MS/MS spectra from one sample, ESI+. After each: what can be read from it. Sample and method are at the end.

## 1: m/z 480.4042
59.0612,7 73.0292,4(C3H5O2+) 88.1129,32(C5H14N+) 89.0606,3 89.1162,4 91.9309,14 98.0972,12(C6H12N+) 116.1079,2(C6H14NO+) 133.0862,3 156.1386,13(C9H18NO+) 174.1492,47(C9H20NO2+) 175.1524,3 196.1331,2 480.4034,100(precursor)
-> Composition C27H55NNaO4+; not identified further. This ion alone may not settle the call. Confidence 0.92. Elutes at 8.1 min.

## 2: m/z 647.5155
59.0613,4(C2H7N2+) 86.0972,11(C5H12N+) 88.1127,27(C5H14N+) 89.1157,4 91.9300,4 124.9999,11 184.0101,3 184.0739,100(C5H15NO4P+) 504.3968,3 614.9807,3
-> Fragments are those of a sphingomyelin. Mass fits SM 30:1;O2, C35H71N2O6P, as [M+H]+. Elutes at 8.3 min.

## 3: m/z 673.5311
59.0612,8(C2H7N2+) 73.0291,8(C3H5O2+) 86.0972,16(C5H12N+) 89.0605,4 91.9289,9 125.0005,10(C2H6O4P+) 184.0739,100(C5H15NO4P+) 624.4980,2
-> SM 32:2;O2, C37H73N2O6P, [M+H]+; sphingomyelin by its class-specific fragments. Only the total of carbons and double bonds is known. Elutes at 8.3 min.

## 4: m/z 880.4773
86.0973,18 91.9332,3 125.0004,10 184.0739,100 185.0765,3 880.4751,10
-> Unknown. Elutes at 8.4 min.

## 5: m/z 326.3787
57.0708,31(C4H9+) 59.0612,2 71.0864,25(C5H11+) 85.1018,14(C6H13+) 91.9274,2 91.9328,5 102.0914,1 103.0757,7 108.9400,1 120.8915,1 127.1127,1 130.1221,1 176.2017,1 326.3788,100(precursor)
-> Composition C22H48N+; not identified further. Class: Organonitrogen compounds. Confidence 0.95. Elutes at 8.5 min.

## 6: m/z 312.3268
57.0708,4(C4H9+) 60.0453,20(C2H6NO+) 71.0863,4(C5H11+) 85.1020,2(C6H13+) 312.3268,100(precursor)
-> Likely formula C20H41NO ([M+H]+, ion C20H42NO+). Confidence 0.99. Elutes at 8.7 min.
Ranked candidates for C20H41NO [M+H]+: 0.56 N-octadecylacetamide, CCCCCCCCCCCCCCCCCCNC(C)=O | 0.44 none of these

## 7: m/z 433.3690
57.0708,39(C4H9+) 59.0612,17 69.0706,28(C5H9+) 71.0864,58(C5H11+) 83.0862,23(C6H11+) 85.1020,61(C6H13+) 97.1018,22(C7H13+) 111.1173,19(C8H15+) 149.0236,67 150.0675,17 151.0757,100(C9H11O2+) 167.0708,32(C9H11O3+) 191.1074,25(C12H15O2+) 416.3667,68
-> Composition C28H49O3+; not identified further. Confidence 0.99. Elutes at 8.9 min.
Ranked candidates for C28H48O3 [M+H]+: 0.12 beta-Tocopheryl quinone, CC1=CC(=O)C(C)=C(CCC(C)(O)CCCC(C)CCCC(C)CCCC(C)C)C1=O | 0.12 CC1=C(C)C2(O)OC(C)(CCCC(C)CCCC(C)CCCC(C)C)CCC2=CC1=O | 0.06 gamma-tocopherylquinone, CC1=C(C)C(=O)C(CCC(C)(O)CCCC(C)CCCC(C)CCCC(C)C)=CC1=O | 0.70 none of these

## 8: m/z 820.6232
73.0429,2 86.0969,12(C5H12N+) 88.1128,100(C5H14N+) 91.9269,5 91.9331,18 95.1189,2 125.0002,3 184.0735,59(C5H15NO4P+) 189.9673,3 262.1344,3 655.9273,3 710.2016,3
-> ether phosphatidylcholine; PC O-40:6; C48H86NO7P; [M+H]+. Elutes at 9.0 min.

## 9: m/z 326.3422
56.0503,1(C3H6N+) 57.0708,3(C4H9+) 71.0864,2(C5H11+) 74.0609,17(C3H8NO+) 85.1019,1(C6H13+) 103.0758,1 284.3302,2 326.3423,100(precursor)
-> Likely formula C21H43NO ([M+H]+, ion C21H44NO+). Confidence 0.95. Elutes at 9.0 min.
Ranked candidates for C21H43NO [M+H]+: 0.48 N-methyl-N-octadecylacetamide, CCCCCCCCCCCCCCCCCCN(C)C(C)=O | 0.52 none of these

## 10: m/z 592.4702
59.0611,5 60.0817,4(C3H10N+) 86.0972,17(C5H12N+) 89.0605,7 91.9337,14 104.1076,100(C5H14NO+) 125.0000,7(C2H6O4P+) 137.8813,5 184.0744,10(C5H15NO4P+) 486.5238,5 592.4704,32(precursor)
-> [M+H]+ of LPC O-24:1, C32H66NO6P. Confidence 0.93. Elutes at 9.1 min.

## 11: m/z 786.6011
59.0611,8 86.0972,16(C5H12N+) 88.1130,5(C5H14N+) 91.9287,23 91.9347,12 125.0004,9(C2H6O4P+) 131.9128,4 171.8698,5 184.0737,100(C5H15NO4P+) 210.2588,4 225.2672,5 317.7230,5 566.6268,6(C38H80NO+) 594.1531,5
-> [M+H]+ of PC 36:2, C44H84NO8P (rule-based lipid annotation). Elutes at 9.3 min.

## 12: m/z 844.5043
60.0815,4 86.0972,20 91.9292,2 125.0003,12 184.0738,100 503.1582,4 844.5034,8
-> Unknown. Elutes at 9.6 min.

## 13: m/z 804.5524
73.0291,7(C3H5O2+) 86.0971,19(C5H12N+) 91.9283,5 91.9335,6 125.0001,6(C2H6O4P+) 160.1003,3 184.0738,100(C5H15NO4P+) 413.2672,14(C19H42O7P+) 462.9436,3 493.5294,3 726.4706,3 784.6072,3 804.5441,6
-> Level 3: PC 38:7 | C46H78NO8P | [M+H]+. Sum composition; the individual chains are not resolved. Elutes at 9.7 min.

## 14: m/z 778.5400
86.0973,19(C5H12N+) 91.9268,3 91.9330,13 125.0004,14(C2H6O4P+) 184.0739,100(C5H15NO4P+) 778.5375,3(precursor)
-> phosphatidylcholine; PC 36:6; C44H76NO8P; [M+H]+. Elutes at 9.9 min.

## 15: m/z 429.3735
57.0709,9(C4H9+) 71.0864,9(C5H11+) 85.1020,6(C6H13+) 95.0863,6(C7H11+) 149.0965,11(C10H13O+) 163.1121,18(C11H15O+) 165.0914,100(C10H13O2+) 166.0948,8 175.1122,5(C12H15O+) 177.0915,11(C11H13O2+) 191.1073,9(C12H15O2+) 205.1229,13(C13H17O2+) 219.1382,6(C14H19O2+) 429.3739,72(precursor)
-> Composition C29H49O2+; not identified further. Confidence 0.99. Elutes at 10.0 min.

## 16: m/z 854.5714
60.0816,3 86.0974,18(C5H12N+) 91.9279,9 91.9342,10 125.0003,13(C2H6O4P+) 184.0739,100(C5H15NO4P+) 185.0776,2 328.9137,2 405.9154,2 408.1259,3 522.2171,2 686.5040,3 815.5177,3
-> Level 3: PC 42:10 | C50H80NO8P | [M+H]+. Elutes at 10.1 min.

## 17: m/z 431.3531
57.0708,12(C4H9+) 69.0709,9(C5H9+) 71.0864,19(C5H11+) 85.1019,11(C6H13+) 91.9319,10 95.0858,9(C7H11+) 151.0757,30(C9H11O2+) 165.0551,12(C9H9O3+) 165.0918,25(C10H13O2+) 167.0707,100(C9H11O3+) 179.0714,9(C10H11O3+) 193.0866,11(C11H13O3+) 207.1020,15(C12H15O3+) 431.3514,84(precursor)
-> Composition C28H47O3+; not identified further. Confidence 0.99. Elutes at 10.1 min.

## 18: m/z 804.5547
60.0815,5(C3H10N+) 73.0292,3 86.0972,21(C5H12N+) 91.9283,2 91.9340,3 125.0002,10(C2H6O4P+) 184.0739,100(C5H15NO4P+) 413.2661,5 804.5536,5(precursor)
-> phosphatidylcholine; PC 38:7; C46H78NO8P; [M+H]+. Elutes at 10.2 min.

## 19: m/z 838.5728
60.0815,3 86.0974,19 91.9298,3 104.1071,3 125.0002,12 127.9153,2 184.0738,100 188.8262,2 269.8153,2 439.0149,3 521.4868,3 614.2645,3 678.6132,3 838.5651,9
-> Unassigned. Elutes at 10.2 min.

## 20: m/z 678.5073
59.0613,2 86.0971,17(C5H12N+) 125.0003,7(C2H6O4P+) 184.0739,100(C5H15NO4P+) 185.0772,17 186.0787,8 289.0630,2 645.3848,2
-> Fragments are those of a phosphatidylcholine. Mass fits PC 28:0, C36H72NO8P, as [M+H]+. Elutes at 10.3 min.

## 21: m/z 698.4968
57.0707,8(C4H9+) 71.0864,13(C5H11+) 81.0706,7(C6H9+) 91.9315,8 95.0862,10(C7H11+) 97.1018,6(C7H13+) 107.0860,7(C8H11+) 111.0448,10(C6H7O2+) 119.0862,100(C9H11+) 129.0548,7(C6H9O3+) 135.0811,12(C9H11O+) 267.2694,8(C18H35O+) 413.3279,17(C24H45O5+) 547.4009,14(C33H55O6+)
-> Likely formula C42H64O7 ([M+NH4]+, ion C42H68NO7+). Confidence 0.91. Elutes at 10.3 min.
Ranked candidates for C42H64O7 [M+NH4]+: 0.47 CCCCCCCCCCCCCCCCCC(=O)OCC(O)C1OC(c2ccc(C)c(C)c2)OC2COC(c3ccc(C)c(C)c3)OC21 | 0.53 none of these

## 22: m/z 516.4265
57.0709,69(C4H9+) 59.0612,11 67.0551,10(C5H7+) 71.0864,24(C5H11+) 81.0705,12(C6H9+) 85.1022,16(C6H13+) 95.0861,10(C7H11+) 109.1014,5(C8H13+) 127.1123,52(C8H15O+) 155.1434,11(C10H19O+) 327.2536,60(C19H35O4+) 328.2584,11 355.2850,100(C21H39O4+) 356.2866,19
-> Likely formula C29H54O6 ([M+NH4]+, ion C29H58NO6+). Class: Glycerolipids. Confidence 0.97. Elutes at 10.5 min.

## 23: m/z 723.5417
59.0612,16(C2H7N2+) 71.0738,3 81.0707,3(C6H9+) 86.0973,49(C5H12N+) 88.1128,11(C5H14N+) 91.9314,18 146.9823,52 389.6656,3 500.4844,3 540.4771,76 541.4788,14 664.4691,38(C36H68NNaO6P+ (C3H9N lost)) 665.4687,11(C35H67N2NaO6P+ (C4H10 lost)) 723.5432,100(precursor)
-> [M+Na]+ of SM 34:2;O2, C39H77N2O6P. Confidence 0.98. Elutes at 10.5 min.

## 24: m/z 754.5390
59.0612,3 60.0816,3 86.0972,17(C5H12N+) 91.9312,3 125.0005,10(C2H6O4P+) 184.0738,100(C5H15NO4P+) 185.0772,3 754.5359,10(precursor)
-> PC 34:4, C42H76NO8P, [M+H]+; phosphatidylcholine by its class-specific fragments. Elutes at 10.5 min.

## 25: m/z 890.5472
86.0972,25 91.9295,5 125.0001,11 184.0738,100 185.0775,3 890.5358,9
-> Unknown. Elutes at 10.6 min.

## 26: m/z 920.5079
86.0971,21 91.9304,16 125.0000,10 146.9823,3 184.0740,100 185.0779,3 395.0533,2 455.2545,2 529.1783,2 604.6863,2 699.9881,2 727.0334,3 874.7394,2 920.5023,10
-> Not annotated. Elutes at 10.8 min.

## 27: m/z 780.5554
59.0613,4 60.0816,3 86.0973,17(C5H12N+) 91.9318,2 125.0003,10(C2H6O4P+) 184.0740,100(C5H15NO4P+) 185.0768,4 780.5485,8
-> Lipid: PC 36:5 (C44H78NO8P, [M+H]+). Elutes at 10.8 min.

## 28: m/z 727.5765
59.0612,6(C2H7N2+) 60.0815,4(C3H10N+) 86.0974,15(C5H12N+) 91.9287,3 104.1080,2 125.0003,11(C2H6O4P+) 184.0739,100(C5H15NO4P+) 185.0772,5 709.5021,5 710.5042,2
-> [M+H]+ of SM 36:3;O2, C41H79N2O6P (rule-based lipid annotation). Elutes at 10.9 min.

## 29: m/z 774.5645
59.0613,3 60.0816,3 73.0291,3 86.0972,19(C5H12N+) 91.9322,11 125.0002,9(C2H6O4P+) 146.8192,2 184.0739,100(C5H15NO4P+) 185.0787,2 603.8388,2 774.5588,10
-> Composition C42H81NO9P+; not identified further. Confidence 0.95. Elutes at 10.9 min.

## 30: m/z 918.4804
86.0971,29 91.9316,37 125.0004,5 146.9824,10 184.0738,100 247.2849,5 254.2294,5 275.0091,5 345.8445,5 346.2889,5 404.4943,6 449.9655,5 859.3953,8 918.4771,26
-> No confident match or formula. Elutes at 10.9 min.

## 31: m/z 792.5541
86.0972,17(C5H12N+) 91.9274,4 91.9327,9 125.0002,13(C2H6O4P+) 180.1748,3 184.0738,100(C5H15NO4P+) 185.0772,4 222.2529,2 792.5465,4
-> Composition C45H79NO8P+; not identified further. Class: Glycerophospholipids. Confidence 0.99. Elutes at 10.9 min.

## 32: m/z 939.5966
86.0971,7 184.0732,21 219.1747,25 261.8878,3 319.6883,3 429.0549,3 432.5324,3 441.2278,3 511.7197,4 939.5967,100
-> No annotation. Elutes at 11.0 min.

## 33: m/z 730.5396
60.0818,4 86.0973,16(C5H12N+) 125.0003,9(C2H6O4P+) 184.0739,100(C5H15NO4P+) 185.0776,4 730.5391,10(precursor)
-> Level 3: PC 32:2 | C40H76NO8P | [M+H]+. Elutes at 11.0 min.

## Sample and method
Source: Homo sapiens
MS platform: Q-Exactive
Preparation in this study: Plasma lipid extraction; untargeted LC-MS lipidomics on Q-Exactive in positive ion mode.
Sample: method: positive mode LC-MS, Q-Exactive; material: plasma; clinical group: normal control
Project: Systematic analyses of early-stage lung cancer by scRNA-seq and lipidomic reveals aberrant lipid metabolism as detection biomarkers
